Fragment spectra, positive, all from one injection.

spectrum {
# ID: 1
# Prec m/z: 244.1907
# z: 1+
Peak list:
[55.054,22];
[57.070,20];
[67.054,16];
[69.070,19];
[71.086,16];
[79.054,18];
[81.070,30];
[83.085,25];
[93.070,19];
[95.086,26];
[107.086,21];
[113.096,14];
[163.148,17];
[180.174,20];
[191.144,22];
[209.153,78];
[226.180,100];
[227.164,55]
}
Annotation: Ion formula C13H26NO3+; adduct and structure open. Retention time: 6.3 min.
Peaks: 227.164 = C13H23O3+ (NH3 lost); 226.180 = C13H24NO2+ (H2O lost); 209.153 = C13H21O2+ (H2O + NH3 lost); 191.144 = C13H19O+ (2 H2O + NH3 lost); 180.174 = C12H22N+ (CH2O2 + H2O lost); 163.148 = C12H19+ (CH7NO3 lost); 113.096 = C7H13O+; 107.086 = C8H11+; 95.086 = C7H11+; 93.070 = C7H9+; 83.085 = C6H11+; 81.070 = C6H9+; 79.054 = C6H7+; 71.086 = C5H11+; 69.070 = C5H9+; 67.054 = C5H7+; 57.070 = C4H9+; 55.054 = C4H7+

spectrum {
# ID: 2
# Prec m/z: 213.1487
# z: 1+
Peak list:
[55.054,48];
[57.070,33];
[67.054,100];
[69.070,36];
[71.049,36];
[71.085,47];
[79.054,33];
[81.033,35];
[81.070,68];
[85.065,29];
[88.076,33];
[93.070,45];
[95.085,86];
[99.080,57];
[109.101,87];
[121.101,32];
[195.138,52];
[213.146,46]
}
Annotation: Ion formula C12H21O3+; adduct and structure open. Retention time: 6.3 min.
Peaks: 213.146 = precursor; 195.138 = C12H19O2+ (H2O lost); 121.101 = C9H13+ (C3H8O3 lost); 109.101 = C8H13+; 99.080 = C6H11O+; 95.085 = C7H11+; 93.070 = C7H9+; 85.065 = C5H9O+; 81.070 = C6H9+; 81.033 = C5H5O+; 79.054 = C6H7+; 71.085 = C5H11+; 71.049 = C4H7O+; 69.070 = C5H9+; 67.054 = C5H7+; 57.070 = C4H9+; 55.054 = C4H7+

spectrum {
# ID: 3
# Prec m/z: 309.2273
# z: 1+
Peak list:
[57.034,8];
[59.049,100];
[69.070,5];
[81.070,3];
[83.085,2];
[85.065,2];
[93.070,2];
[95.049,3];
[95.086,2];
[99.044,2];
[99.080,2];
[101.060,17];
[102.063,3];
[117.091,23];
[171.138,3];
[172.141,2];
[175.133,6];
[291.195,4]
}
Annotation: Ion formula C15H33O6+; adduct and structure open. Class: Organooxygen compounds. Retention time: 6.3 min.
Peaks: 175.133 = C9H19O3+; 117.091 = C6H13O2+; 101.060 = C5H9O2+; 69.070 = C5H9+; 59.049 = C3H7O+; 57.034 = C3H5O+

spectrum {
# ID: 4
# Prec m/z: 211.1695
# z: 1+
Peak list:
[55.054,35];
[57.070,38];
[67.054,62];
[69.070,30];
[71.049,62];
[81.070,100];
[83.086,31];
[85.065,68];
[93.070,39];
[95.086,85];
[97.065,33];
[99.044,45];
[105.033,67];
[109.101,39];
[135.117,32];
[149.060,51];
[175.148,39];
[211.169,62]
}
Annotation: Likely formula C13H22O2 ([M+H]+, ion C13H23O2+). Retention time: 6.3 min.
Peaks: 211.169 = precursor; 175.148 = C13H19+ (2 H2O lost); 135.117 = C10H15+ (C3H8O2 lost); 109.101 = C8H13+; 99.044 = C5H7O2+; 97.065 = C6H9O+; 95.086 = C7H11+; 93.070 = C7H9+; 85.065 = C5H9O+; 83.086 = C6H11+; 81.070 = C6H9+; 71.049 = C4H7O+; 69.070 = C5H9+; 67.054 = C5H7+; 57.070 = C4H9+; 55.054 = C4H7+

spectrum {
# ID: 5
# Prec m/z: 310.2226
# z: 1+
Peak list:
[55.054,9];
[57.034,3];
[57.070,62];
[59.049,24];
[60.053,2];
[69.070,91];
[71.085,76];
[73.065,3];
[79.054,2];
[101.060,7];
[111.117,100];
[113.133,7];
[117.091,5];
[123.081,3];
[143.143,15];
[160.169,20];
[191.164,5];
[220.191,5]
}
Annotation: Ion formula C14H32NO6+; adduct and structure open. Retention time: 6.2 min.
Peaks: 220.191 = C11H26NO3+ (C3H6O3 lost); 191.164 = C10H23O3+; 160.169 = C9H22NO+; 143.143 = C9H19O+; 117.091 = C6H13O2+; 113.133 = C8H17+; 111.117 = C8H15+; 101.060 = C5H9O2+; 71.085 = C5H11+; 69.070 = C5H9+; 59.049 = C3H7O+; 57.070 = C4H9+; 55.054 = C4H7+

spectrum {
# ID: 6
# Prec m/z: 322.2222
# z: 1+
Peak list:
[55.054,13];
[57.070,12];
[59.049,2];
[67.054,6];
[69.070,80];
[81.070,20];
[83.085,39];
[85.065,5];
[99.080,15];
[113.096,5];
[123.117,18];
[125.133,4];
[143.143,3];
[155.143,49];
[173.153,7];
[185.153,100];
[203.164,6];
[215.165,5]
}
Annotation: Likely formula C15H28O6 ([M+NH4]+, ion C15H32NO6+). Retention time: 6.3 min.
Candidates for C15H28O6 [M+NH4]+, with the chance of each: 0.16 9-(acetyloxymethoxy)nonoxymethyl acetate, CC(=O)OCOCCCCCCCCCOCOC(C)=O; 0.84 none of these
Peaks: 215.165 = C12H23O3+; 203.164 = C11H23O3+; 185.153 = C11H21O2+; 173.153 = C10H21O2+; 155.143 = C10H19O+; 125.133 = C9H17+; 123.117 = C9H15+; 113.096 = C7H13O+; 99.080 = C6H11O+; 85.065 = C5H9O+; 83.085 = C6H11+; 81.070 = C6H9+; 69.070 = C5H9+; 67.054 = C5H7+; 57.070 = C4H9+; 55.054 = C4H7+

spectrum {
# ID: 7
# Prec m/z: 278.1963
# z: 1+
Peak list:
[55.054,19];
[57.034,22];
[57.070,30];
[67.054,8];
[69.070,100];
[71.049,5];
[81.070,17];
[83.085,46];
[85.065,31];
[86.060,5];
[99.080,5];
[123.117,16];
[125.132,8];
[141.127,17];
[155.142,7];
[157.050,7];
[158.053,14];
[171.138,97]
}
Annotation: Likely formula C13H24O5 ([M+NH4]+, ion C13H28NO5+). Retention time: 6.3 min.
Peaks: 171.138 = C10H19O2+; 155.142 = C10H19O+; 141.127 = C9H17O+; 125.132 = C9H17+; 123.117 = C9H15+; 99.080 = C6H11O+; 85.065 = C5H9O+; 83.085 = C6H11+; 81.070 = C6H9+; 71.049 = C4H7O+; 69.070 = C5H9+; 67.054 = C5H7+; 57.070 = C4H9+; 57.034 = C3H5O+; 55.054 = C4H7+

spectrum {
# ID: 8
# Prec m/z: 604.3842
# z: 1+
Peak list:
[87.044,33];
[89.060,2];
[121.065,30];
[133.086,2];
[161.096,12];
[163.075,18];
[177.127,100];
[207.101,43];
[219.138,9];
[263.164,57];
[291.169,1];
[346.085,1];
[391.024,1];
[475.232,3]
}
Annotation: Cc1cc(CCC(=O)OCCOCCOCCOC(=O)CCc2cc(C)c(O)c(C(C)(C)C)c2)cc(C(C)(C)C)c1O or a close isomer (C34H50O8, [M+NH4]+). Retention time: 6.3 min.
Candidates for C34H50O8 [M+NH4]+, with the chance of each: 0.48 Cc1cc(CCC(=O)OCCOCCOCCOC(=O)CCc2cc(C)c(O)c(C(C)(C)C)c2)cc(C(C)(C)C)c1O; 0.52 none of these
Peaks: 263.164 = C16H23O3+; 219.138 = C14H19O2+; 207.101 = C12H15O3+; 177.127 = C12H17O+; 163.075 = C10H11O2+; 161.096 = C11H13O+; 121.065 = C8H9O+; 87.044 = C4H7O2+

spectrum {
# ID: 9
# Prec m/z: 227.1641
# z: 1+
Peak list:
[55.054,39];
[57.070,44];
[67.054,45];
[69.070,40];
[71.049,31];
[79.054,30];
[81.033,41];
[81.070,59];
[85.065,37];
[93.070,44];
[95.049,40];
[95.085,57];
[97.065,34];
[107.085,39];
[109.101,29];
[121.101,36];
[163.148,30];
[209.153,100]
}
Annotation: Ion formula C13H23O3+; adduct and structure open. Retention time: 6.3 min.
Peaks: 209.153 = C13H21O2+ (H2O lost); 163.148 = C12H19+ (CH2O2 + H2O lost); 121.101 = C9H13+; 109.101 = C8H13+; 107.085 = C8H11+; 97.065 = C6H9O+; 95.085 = C7H11+; 95.049 = C6H7O+; 93.070 = C7H9+; 85.065 = C5H9O+; 81.070 = C6H9+; 81.033 = C5H5O+; 79.054 = C6H7+; 71.049 = C4H7O+; 69.070 = C5H9+; 67.054 = C5H7+; 57.070 = C4H9+; 55.054 = C4H7+

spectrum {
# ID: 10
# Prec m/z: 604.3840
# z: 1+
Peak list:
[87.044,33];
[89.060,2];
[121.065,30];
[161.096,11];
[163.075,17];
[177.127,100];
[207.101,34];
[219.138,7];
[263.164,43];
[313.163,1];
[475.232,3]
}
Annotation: Cc1cc(CCC(=O)OCCOCCOCCOC(=O)CCc2cc(C)c(O)c(C(C)(C)C)c2)cc(C(C)(C)C)c1O or a close isomer (C34H50O8, [M+NH4]+). Class: Benzene and substituted derivatives. Retention time: 6.3 min.
Candidates for C34H50O8 [M+NH4]+, with the chance of each: 0.48 Cc1cc(CCC(=O)OCCOCCOCCOC(=O)CCc2cc(C)c(O)c(C(C)(C)C)c2)cc(C(C)(C)C)c1O; 0.52 none of these
Peaks: 263.164 = C16H23O3+; 219.138 = C14H19O2+; 207.101 = C12H15O3+; 177.127 = C12H17O+; 163.075 = C10H11O2+; 161.096 = C11H13O+; 121.065 = C8H9O+; 87.044 = C4H7O2+

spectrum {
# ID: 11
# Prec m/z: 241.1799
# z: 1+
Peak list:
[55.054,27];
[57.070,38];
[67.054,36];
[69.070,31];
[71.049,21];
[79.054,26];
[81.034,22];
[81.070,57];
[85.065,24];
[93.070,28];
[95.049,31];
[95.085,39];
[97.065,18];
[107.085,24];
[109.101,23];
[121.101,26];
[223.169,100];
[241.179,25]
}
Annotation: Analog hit: 8-hydroxy-8-(3-octyloxiran-2-yl)octanoic acid | CCCCCCCCC1OC1C(O)CCCCCCC(=O)O | [M+H-H2O]+ | delta -56.0626 | -C4H8. That gives C14H25O3+. The formula is firmer than the structure. Retention time: 6.3 min.
Peaks: 241.179 = precursor; 223.169 = C14H23O2+ (H2O lost); 121.101 = C9H13+; 109.101 = C8H13+; 107.085 = C8H11+; 97.065 = C6H9O+; 95.085 = C7H11+; 93.070 = C7H9+; 85.065 = C5H9O+; 81.070 = C6H9+; 79.054 = C6H7+; 69.070 = C5H9+; 67.054 = C5H7+; 57.070 = C4H9+; 55.054 = C4H7+

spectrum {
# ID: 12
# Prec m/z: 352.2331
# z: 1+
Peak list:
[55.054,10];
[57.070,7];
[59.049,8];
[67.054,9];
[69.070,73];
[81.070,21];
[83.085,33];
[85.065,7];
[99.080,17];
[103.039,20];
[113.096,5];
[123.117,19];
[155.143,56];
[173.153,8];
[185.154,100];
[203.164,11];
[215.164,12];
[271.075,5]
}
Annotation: Likely formula C16H30O7 ([M+NH4]+, ion C16H34NO7+). Class: Carboxylic acids and derivatives. Retention time: 6.3 min.
Peaks: 215.164 = C12H23O3+; 203.164 = C11H23O3+; 185.154 = C11H21O2+; 173.153 = C10H21O2+; 155.143 = C10H19O+; 123.117 = C9H15+; 113.096 = C7H13O+; 103.039 = C4H7O3+; 99.080 = C6H11O+; 85.065 = C5H9O+; 83.085 = C6H11+; 81.070 = C6H9+; 69.070 = C5H9+; 67.054 = C5H7+; 59.049 = C3H7O+; 57.070 = C4H9+; 55.054 = C4H7+

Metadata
MS platform: Q Exactive
Study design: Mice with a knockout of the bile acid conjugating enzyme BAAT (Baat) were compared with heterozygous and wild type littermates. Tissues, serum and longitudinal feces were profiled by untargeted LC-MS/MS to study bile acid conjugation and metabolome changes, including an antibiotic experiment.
Run type: blank
Study: BAAT knockout mouse metabolome
